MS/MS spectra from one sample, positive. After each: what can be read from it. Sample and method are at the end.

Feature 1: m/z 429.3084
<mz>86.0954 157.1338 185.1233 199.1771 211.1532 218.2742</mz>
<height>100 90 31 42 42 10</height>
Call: C21H41N4O5+; most likely C21H40N4O5 as [M+H]+. No structure assigned. Likely class: Polypeptides. Estimated probability 0.94. Retention 1244 s.
Possible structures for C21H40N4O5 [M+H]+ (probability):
CC(C)CC(NC(=O)C(CC(C)C)NC(=O)C(CC(C)C)NC(=O)C(C)N)C(=O)O (in silico) 0.09
CCC(C)C(NC(=O)C(CC(C)C)NC(=O)C(CC(C)C)NC(=O)C(C)N)C(=O)O (in silico) 0.03
something else 0.88

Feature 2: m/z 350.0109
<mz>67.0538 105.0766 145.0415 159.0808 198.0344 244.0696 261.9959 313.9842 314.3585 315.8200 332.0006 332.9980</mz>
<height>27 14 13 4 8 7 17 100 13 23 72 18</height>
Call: Not annotated. Retention 1138 s.

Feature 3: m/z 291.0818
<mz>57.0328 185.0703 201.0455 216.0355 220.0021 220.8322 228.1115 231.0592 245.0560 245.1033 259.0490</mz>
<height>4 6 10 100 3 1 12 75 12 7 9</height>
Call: C14H15N2O3S+; most likely C14H14N2O3S as [M+H]+. No structure assigned. Estimated probability 0.94. Retention 1154 s.

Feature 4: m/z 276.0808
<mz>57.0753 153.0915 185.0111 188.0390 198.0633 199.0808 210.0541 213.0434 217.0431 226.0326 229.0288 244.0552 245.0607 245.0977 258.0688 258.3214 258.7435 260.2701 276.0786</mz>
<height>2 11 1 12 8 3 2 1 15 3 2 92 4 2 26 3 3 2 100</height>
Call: Level 3: C13H13N3O2S | [M+H]+ | Collismycin A or isomer | N(O)=Cc1nc(-c2ccccn2)cc(OC)c1SC. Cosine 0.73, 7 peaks. Retention 1193 s.

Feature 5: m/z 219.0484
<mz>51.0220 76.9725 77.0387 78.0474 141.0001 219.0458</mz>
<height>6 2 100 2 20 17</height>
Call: C12H10O2S, seen as [M+H]+; assigned to Diphenylsulfone, O=S(=O)(c1ccccc1)c1ccccc1. Likely class: Benzene and substituted derivatives. Estimated probability 0.93. Retention 1227 s.
Possible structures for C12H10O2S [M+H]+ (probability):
Diphenylsulfone, O=S(=O)(c1ccccc1)c1ccccc1 0.93
something else 0.07

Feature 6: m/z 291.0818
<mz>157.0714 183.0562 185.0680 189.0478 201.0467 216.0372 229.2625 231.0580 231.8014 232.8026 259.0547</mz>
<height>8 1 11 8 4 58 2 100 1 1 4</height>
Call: C14H15N2O3S+; most likely C14H14N2O3S as [M+H]+. No structure assigned. Estimated probability 0.95. Retention 1125 s.

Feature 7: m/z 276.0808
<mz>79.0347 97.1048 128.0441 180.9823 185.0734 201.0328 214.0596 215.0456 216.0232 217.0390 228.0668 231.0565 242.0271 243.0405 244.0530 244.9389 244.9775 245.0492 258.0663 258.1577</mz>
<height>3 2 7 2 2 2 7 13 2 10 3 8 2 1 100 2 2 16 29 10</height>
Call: Tentative: Collismycin A (C13H13N3O2S, [M+H]+), COc1cc(-c2ccccn2)nc(C=NO)c1SC, or a close isomer. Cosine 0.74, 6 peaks. Retention 1182 s.

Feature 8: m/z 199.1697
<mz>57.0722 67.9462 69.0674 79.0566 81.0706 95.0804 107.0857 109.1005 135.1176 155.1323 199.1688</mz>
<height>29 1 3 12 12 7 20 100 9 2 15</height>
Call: Composition C12H23O2+; not identified further. Estimated probability 0.97. Retention 1188 s.
Possible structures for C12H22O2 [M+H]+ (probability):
4-(2,2-dimethoxyethyl)-1,5,5-trimethylcyclopentene, COC(CC1CC=C(C)C1(C)C)OC 0.11
6-(dimethoxymethyl)-1,5,5-trimethylcyclohexene, COC(OC)C1C(C)=CCCC1(C)C 0.06
2,2-dimethoxy-1,7,7-trimethylbicyclo[2.2.1]heptane, COC1(OC)CC2CCC1(C)C2(C)C 0.06
something else 0.77

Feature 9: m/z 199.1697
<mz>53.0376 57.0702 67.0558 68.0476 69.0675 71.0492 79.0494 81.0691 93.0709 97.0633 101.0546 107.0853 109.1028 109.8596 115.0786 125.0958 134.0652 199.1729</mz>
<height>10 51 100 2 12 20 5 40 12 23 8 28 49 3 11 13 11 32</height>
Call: Composition C12H23O2+; not identified further. Estimated probability 1.00. Retention 1176 s.

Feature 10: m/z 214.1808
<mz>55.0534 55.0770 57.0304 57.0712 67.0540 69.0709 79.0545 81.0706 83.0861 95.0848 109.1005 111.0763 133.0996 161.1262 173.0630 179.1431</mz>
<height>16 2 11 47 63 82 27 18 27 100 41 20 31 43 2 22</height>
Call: Composition C12H24NO2+; not identified further. Estimated probability 0.99. Retention 1148 s.

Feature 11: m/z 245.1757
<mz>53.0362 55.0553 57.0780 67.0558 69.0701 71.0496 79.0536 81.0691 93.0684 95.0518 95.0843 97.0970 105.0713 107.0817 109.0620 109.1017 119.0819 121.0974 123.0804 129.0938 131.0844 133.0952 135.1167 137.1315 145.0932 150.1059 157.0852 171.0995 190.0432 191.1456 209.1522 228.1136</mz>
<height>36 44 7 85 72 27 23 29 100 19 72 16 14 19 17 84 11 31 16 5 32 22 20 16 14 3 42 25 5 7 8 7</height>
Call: C13H25O4+; most likely C13H24O4 as [M+H]+. No structure assigned. Estimated probability 0.92. Retention 1228 s.

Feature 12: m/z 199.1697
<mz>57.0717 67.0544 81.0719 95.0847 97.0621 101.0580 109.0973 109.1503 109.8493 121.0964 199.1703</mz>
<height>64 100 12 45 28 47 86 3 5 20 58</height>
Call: Composition C12H23O2+; not identified further. Estimated probability 1.00. Retention 1186 s.

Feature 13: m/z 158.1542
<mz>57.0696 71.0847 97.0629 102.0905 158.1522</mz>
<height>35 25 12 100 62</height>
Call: C9H20NO+; most likely C9H19NO as [M+H]+. No structure assigned. Estimated probability 0.93. Retention 1243 s.
Possible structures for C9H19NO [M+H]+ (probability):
N,N-dibutylformamide, CCCCN(C=O)CCCC 0.14
N-tert-butyl-2,2-dimethylpropanamide, CC(C)(C)NC(=O)C(C)(C)C 0.07
something else 0.79

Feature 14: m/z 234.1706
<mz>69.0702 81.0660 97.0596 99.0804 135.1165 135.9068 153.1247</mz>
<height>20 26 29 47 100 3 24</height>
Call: Composition C11H24NO4+; not identified further. Estimated probability 0.91. Retention 1119 s.
Possible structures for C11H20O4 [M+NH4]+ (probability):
Undecanedioic acid, O=C(O)CCCCCCCCCC(=O)O 0.19
something else 0.81

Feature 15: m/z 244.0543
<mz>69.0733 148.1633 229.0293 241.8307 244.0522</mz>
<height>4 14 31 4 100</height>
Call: Composition C12H10N3OS+; not identified further. May be an in-source fragment. Estimated probability 0.97. Retention 1162 s.

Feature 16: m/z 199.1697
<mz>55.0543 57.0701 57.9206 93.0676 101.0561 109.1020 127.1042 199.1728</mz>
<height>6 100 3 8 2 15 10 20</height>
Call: Composition C12H23O2+; not identified further. Estimated probability 0.95. Retention 1200 s.

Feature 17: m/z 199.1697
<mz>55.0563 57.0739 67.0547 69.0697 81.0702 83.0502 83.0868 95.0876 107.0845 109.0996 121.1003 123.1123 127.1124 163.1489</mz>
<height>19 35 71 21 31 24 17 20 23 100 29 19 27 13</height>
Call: Composition C12H23O2+; not identified further. Estimated probability 1.00. Retention 1174 s.

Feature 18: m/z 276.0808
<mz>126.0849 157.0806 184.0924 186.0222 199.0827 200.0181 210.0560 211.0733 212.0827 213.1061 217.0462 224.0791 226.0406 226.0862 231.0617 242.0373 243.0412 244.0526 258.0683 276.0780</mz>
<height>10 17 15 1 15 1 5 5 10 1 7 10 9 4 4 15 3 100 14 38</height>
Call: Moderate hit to Collismycin A, COc1cc(-c2ccccn2)nc(C=NO)c1SC; C13H13N3O2S as [M+H]+. The formula is firmer than the structure. (Organoheterocyclic compounds > Pyridines and derivatives). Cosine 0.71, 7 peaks. Retention 1113 s.

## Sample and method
Organism: Nocardia sp.
Instrument: 6530A Q-TOF LC/MS
Preparation in this study: Bacterial extracts at 300 ng/uL, 2 uL injection, reverse phase C18 LC, positive electrospray ionization on an Agilent 6530A Q-TOF.
Strain: CC227C
Latitude and longitude as deposited: 26.59 N, 102.03 W
Data set: Mexican Actinobacterial Isolates
